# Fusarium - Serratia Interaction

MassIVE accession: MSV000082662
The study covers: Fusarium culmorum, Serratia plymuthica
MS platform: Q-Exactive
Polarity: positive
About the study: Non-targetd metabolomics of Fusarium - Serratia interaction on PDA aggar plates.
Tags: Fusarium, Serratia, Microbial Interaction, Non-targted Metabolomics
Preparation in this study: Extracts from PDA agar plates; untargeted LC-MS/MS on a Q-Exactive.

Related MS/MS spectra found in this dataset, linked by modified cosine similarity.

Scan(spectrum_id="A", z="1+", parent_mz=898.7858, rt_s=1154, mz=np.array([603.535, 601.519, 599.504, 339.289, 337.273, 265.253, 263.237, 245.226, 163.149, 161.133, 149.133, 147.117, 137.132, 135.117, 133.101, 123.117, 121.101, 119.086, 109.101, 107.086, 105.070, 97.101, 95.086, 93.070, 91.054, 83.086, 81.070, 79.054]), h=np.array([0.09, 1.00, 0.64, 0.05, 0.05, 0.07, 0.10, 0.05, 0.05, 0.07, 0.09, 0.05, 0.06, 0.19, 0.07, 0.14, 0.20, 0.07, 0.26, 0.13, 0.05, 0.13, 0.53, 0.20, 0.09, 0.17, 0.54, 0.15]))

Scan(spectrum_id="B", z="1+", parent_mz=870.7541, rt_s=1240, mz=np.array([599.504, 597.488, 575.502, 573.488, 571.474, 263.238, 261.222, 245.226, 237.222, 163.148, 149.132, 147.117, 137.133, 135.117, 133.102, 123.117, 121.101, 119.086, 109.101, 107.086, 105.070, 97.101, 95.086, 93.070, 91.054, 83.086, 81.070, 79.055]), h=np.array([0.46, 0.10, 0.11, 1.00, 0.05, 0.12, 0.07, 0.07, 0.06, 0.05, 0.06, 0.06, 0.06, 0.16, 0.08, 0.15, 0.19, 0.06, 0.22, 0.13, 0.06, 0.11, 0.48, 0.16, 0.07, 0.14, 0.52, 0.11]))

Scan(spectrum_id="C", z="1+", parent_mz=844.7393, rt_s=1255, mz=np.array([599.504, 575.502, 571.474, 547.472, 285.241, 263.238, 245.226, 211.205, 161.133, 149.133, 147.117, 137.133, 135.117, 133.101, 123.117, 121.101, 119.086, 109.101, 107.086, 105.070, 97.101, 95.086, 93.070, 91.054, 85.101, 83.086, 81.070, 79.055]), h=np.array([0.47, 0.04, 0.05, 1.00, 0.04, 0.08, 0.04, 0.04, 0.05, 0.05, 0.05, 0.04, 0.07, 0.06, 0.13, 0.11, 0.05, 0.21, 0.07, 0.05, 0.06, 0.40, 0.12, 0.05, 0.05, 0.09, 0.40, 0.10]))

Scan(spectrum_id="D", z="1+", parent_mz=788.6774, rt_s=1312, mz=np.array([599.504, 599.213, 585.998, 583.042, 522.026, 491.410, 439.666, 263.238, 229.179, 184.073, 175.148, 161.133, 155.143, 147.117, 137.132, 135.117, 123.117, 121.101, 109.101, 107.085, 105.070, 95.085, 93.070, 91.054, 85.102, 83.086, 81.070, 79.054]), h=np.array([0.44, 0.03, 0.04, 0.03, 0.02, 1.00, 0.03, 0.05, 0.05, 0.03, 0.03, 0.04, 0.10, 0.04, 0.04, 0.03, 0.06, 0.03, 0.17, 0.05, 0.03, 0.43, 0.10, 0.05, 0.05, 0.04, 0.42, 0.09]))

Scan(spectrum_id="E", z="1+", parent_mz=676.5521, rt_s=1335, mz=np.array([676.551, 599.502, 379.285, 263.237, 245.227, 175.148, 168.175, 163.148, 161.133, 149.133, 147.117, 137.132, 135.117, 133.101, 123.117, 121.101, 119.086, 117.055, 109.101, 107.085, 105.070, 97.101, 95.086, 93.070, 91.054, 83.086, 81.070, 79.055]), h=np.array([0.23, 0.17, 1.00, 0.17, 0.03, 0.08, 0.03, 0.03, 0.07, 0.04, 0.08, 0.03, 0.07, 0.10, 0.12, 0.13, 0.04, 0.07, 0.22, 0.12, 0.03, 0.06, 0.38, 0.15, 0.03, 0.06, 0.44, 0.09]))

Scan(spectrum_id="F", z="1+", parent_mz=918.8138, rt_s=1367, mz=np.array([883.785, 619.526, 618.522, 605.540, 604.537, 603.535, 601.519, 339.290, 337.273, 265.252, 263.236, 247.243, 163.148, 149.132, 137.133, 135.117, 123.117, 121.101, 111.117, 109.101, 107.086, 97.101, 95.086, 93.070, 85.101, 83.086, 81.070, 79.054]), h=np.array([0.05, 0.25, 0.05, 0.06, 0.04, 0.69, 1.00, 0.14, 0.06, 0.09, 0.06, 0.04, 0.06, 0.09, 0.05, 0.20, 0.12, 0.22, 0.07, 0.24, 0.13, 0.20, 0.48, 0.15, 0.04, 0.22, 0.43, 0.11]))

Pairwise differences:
A - C: 54.046 (+C4H6)
A - B: 28.032 (+C2H4)
A - E: 222.234 (+C16H30)
F - A: 20.028 (+H4O)
C - D: 56.062 (+C4H8)

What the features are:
A: Lipid: TG 54:5 (C57H100O6, [M+NH4]+).
C: triacylglycerol; TG 50:4; C53H94O6; [M+NH4]+.
B: Lipid: TG 52:5 (C55H96O6, [M+NH4]+).
E: Ion formula probably C41H74NO6+.
F: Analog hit: TG 54:4 | [M+NH4]+ | delta +18.0106 | +H2O. Ion formula C57H108NO7+. The link is tentative.
D: Lipid: TG 46:4 (C49H86O6, [M+NH4]+).
